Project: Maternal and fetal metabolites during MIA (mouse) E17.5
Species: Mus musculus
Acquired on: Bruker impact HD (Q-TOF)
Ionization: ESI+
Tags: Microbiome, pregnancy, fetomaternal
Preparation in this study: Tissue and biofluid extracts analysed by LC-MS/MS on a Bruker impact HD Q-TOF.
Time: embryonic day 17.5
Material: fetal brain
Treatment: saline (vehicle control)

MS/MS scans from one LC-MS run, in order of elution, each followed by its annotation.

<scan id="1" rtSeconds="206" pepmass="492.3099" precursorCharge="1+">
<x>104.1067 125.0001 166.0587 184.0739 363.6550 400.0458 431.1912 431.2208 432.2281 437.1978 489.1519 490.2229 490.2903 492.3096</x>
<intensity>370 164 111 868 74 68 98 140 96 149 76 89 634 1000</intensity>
<annotation>"" "C2H6O4P+" "" "C5H15NO4P+" "" "" "" "" "C21H37O7P+•" "" "" "" "" "C24H47NO7P+ precursor"</annotation>
</scan>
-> LPC 16:2, C24H46NO7P, [M+H]+; lysophosphatidylcholine by its class-specific fragments.

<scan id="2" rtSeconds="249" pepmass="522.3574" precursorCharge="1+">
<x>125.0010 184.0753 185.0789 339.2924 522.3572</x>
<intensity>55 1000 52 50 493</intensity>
<annotation>"C2H6O4P+" "C5H15NO4P+" "" "C21H39O3+" "C26H53NO7P+ precursor"</annotation>
</scan>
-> Composition C26H53NO7P+; not identified further. Likely class: Glycerophospholipids.

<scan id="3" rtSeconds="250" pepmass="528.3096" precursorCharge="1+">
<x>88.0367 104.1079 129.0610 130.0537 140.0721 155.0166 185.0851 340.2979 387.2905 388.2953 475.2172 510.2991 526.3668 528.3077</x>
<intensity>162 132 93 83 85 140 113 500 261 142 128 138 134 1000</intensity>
<annotation>"" "C5H14NO+" "" "" "C7H10NO2+" "" "C12H11NO+•" "" "C25H39O3+" "" "" "C27H45NO6P+" "" "C27H47NO7P+ precursor"</annotation>
</scan>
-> The ion is best explained as C27H47NO7P+.

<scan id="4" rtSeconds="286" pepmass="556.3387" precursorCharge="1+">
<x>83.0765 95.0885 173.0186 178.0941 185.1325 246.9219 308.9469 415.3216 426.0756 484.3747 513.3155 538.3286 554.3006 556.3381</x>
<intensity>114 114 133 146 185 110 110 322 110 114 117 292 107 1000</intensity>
<annotation>"" "" "" "" "" "" "" "C27H43O3+" "" "" "" "" "" "C29H51NO7P+ precursor"</annotation>
</scan>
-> Lipid: LPE 24:5 (C29H50NO7P, [M+H]+).

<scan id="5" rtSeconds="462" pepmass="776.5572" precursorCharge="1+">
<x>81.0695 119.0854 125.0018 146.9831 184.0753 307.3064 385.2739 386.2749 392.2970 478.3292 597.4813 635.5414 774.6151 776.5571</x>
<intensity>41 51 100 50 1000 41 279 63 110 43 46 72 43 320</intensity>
<annotation>"C6H9+" "" "C2H6O4P+" "" "C5H15NO4P+" "" "C18H42O6P+" "" "" "" "" "" "" "C45H79NO7P+ precursor"</annotation>
</scan>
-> Composition C45H79NO7P+; not identified further. Likely class: Glycerophospholipids.

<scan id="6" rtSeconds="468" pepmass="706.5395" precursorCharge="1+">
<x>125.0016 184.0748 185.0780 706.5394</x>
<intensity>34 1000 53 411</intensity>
<annotation>"" "C5H15NO4P+" "" "C38H77NO8P+ precursor"</annotation>
</scan>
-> Likely formula C38H76NO8P ([M+H]+, ion C38H77NO8P+).

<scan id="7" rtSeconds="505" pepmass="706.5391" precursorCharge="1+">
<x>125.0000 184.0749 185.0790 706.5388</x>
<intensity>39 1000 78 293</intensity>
<annotation>"" "C5H15NO4P+" "" "C38H77NO8P+ precursor"</annotation>
</scan>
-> Likely formula C38H76NO8P ([M+H]+, ion C38H77NO8P+). Likely class: Glycerophospholipids.

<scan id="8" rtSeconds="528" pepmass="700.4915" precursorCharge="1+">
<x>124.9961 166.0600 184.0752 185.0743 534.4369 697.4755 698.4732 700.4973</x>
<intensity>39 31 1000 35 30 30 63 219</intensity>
<annotation>"" "" "C5H15NO4P+" "" "" "" "" "C38H71NO8P+ precursor"</annotation>
</scan>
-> Fragments are those of a phosphatidylcholine. Mass fits PC 30:3, C38H70NO8P, as [M+H]+. Only the total of carbons and double bonds is known.

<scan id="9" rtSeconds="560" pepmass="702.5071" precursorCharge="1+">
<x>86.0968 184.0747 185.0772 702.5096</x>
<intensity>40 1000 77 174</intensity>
<annotation>"" "C5H15NO4P+" "" "C38H73NO8P+ precursor"</annotation>
</scan>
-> Fragments are those of a phosphatidylcholine. Mass fits PC 30:2, C38H72NO8P, as [M+H]+.

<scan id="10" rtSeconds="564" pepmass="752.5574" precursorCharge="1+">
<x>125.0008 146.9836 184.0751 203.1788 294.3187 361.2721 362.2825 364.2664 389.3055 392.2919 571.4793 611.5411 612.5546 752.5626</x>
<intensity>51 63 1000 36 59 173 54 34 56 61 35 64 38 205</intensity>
<annotation>"C2H6O4P+" "" "C5H15NO4P+" "" "C20H40N+" "" "C19H41NO3P+" "" "" "" "" "C41H71O3+" "" "C43H79NO7P+ precursor"</annotation>
</scan>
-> Composition C43H79NO7P+; not identified further. Likely class: Glycerophospholipids.

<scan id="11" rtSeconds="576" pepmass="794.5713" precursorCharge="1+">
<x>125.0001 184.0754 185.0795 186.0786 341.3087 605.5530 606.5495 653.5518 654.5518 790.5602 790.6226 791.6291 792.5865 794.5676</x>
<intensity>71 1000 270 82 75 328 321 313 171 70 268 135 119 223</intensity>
<annotation>"C2H6O4P+" "C5H15NO4P+" "" "" "C21H41O3+" "C39H73O4+" "C38H72NO4+" "" "" "" "" "" "" "C45H81NO8P+ precursor"</annotation>
</scan>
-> Composition C45H81NO8P+; not identified further. Likely class: Glycerophospholipids.

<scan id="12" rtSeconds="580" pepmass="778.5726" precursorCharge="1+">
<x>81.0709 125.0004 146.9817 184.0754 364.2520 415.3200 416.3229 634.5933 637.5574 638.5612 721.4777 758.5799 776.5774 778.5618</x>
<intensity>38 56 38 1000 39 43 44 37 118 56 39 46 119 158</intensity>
<annotation>"" "C2H6O4P+" "" "C5H15NO4P+" "" "" "" "" "" "" "" "" "" ""</annotation>
</scan>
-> Composition C45H81NO7P+; not identified further. Likely class: Glycerophospholipids.

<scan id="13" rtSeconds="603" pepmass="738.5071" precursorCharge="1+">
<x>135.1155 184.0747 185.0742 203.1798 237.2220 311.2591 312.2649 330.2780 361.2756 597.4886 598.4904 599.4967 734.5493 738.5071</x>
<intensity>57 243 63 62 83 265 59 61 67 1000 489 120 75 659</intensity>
<annotation>"" "C5H15NO4P+" "" "C15H23+" "C16H29O+" "C19H35O3+" "" "" "C23H37O3+" "" "" "" "" "C41H73NO8P+ precursor"</annotation>
</scan>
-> The ion is best explained as C41H73NO8P+.

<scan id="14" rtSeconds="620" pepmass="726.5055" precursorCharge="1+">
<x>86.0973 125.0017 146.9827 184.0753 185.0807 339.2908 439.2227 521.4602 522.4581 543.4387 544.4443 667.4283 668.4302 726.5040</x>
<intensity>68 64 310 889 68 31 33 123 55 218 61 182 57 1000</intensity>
<annotation>"" "C2H6O4P+" "C2H5NaO4P+" "" "" "" "" "" "" "" "" "" "" "C38H74NNaO8P+ precursor"</annotation>
</scan>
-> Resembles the [M+Na]+ spectrum of PC 36:1 (m/z 810.5983); the precursor differs by -C6H12. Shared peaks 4, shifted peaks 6. So [M+Na]+ of C38H74NO8P. The scaffold is a hypothesis.

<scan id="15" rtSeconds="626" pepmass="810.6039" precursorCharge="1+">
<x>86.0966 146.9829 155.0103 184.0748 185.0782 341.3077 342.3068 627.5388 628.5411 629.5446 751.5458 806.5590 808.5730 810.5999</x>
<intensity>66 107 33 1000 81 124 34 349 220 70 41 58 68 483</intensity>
<annotation>"C5H12N+" "" "" "C5H15NO4P+" "" "C21H41O3+" "" "C41H71O4+" "" "" "" "" "" "C46H85NO8P+ precursor"</annotation>
</scan>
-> Likely formula C46H84NO8P ([M+H]+, ion C46H85NO8P+).

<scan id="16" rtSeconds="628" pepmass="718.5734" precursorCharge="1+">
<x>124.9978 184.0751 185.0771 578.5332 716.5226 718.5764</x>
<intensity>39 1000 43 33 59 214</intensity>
<annotation>"" "C5H15NO4P+" "" "" "" "C40H81NO7P+ precursor"</annotation>
</scan>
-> Likely formula C40H80NO7P ([M+H]+, ion C40H81NO7P+). Likely class: Glycerophospholipids.

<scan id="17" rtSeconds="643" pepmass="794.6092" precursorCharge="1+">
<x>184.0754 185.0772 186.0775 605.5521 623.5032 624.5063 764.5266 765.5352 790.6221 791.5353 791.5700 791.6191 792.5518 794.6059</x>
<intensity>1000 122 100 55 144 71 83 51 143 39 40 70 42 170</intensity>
<annotation>"C5H15NO4P+" "" "" "C39H73O4+" "C34H72O7P+" "" "" "" "" "" "" "" "" "C46H85NO7P+ precursor"</annotation>
</scan>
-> ether phosphatidylcholine; PC O-38:5; C46H84NO7P; [M+H]+. Sum composition; the individual chains are not resolved.

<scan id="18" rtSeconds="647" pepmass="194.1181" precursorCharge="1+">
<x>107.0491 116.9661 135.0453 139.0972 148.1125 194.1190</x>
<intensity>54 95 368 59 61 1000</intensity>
<annotation>"C7H7O+" "" "C8H7O2+" "" "C10H14N+" "C11H16NO2+ precursor"</annotation>
</scan>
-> Likely formula C11H15NO2 ([M+H]+, ion C11H16NO2+).
Structure candidates for C11H15NO2 [M+H]+, most likely first: 2-phenyl-2-(propylamino)acetic acid, CCCNC(C(=O)O)c1ccccc1 (0.43); something else (0.57)

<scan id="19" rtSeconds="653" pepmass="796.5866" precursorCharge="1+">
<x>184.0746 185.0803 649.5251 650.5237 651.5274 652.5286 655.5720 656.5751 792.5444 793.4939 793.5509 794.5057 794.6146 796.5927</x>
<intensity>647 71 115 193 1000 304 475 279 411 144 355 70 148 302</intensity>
<annotation>"C5H15NO4P+" "" "" "" "" "" "C43H75O4+" "C39H79NO4P+" "" "" "" "" "" "C45H83NO8P+ precursor"</annotation>
</scan>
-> Composition C45H83NO8P+; not identified further. Likely class: Glycerophospholipids.

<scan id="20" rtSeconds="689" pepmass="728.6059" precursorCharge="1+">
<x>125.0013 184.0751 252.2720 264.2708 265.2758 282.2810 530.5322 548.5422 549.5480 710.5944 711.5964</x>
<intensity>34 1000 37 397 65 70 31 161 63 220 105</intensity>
<annotation>"" "" "" "C18H34N+" "" "C18H36NO+" "" "C36H70NO2+" "" "C42H80NO7+" ""</annotation>
</scan>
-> HexCer 18:1;O2/18:0, C42H81NO8, [M+H]+; hexosylceramide by its class-specific fragments.
